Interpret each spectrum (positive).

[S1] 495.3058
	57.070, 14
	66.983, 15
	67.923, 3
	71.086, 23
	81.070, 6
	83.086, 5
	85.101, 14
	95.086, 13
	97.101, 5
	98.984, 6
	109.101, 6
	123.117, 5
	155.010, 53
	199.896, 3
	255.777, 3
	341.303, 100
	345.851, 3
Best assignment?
The ion is C24H48O8P+. Elutes at 17.4 min.

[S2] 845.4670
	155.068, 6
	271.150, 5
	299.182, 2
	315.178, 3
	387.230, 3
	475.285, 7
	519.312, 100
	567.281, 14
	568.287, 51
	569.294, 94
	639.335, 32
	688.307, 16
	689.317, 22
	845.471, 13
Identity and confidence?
No confident match or formula. Elutes at 17.3 min.

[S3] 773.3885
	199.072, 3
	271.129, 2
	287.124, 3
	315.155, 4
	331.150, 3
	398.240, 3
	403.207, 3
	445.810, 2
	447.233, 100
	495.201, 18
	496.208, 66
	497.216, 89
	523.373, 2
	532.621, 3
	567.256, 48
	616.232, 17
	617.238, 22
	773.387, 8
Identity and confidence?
Unknown. Elutes at 17.4 min.

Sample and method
Organism: Pseudovibrio ascidiaceicola
MS platform: Q Exactive Plus
Preparation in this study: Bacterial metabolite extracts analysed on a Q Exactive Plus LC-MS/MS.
Material: bacterial metabolite extract
Setting: Wadden Sea isolate
Dataset: microbeMASST submission MPI Bremen
MassIVE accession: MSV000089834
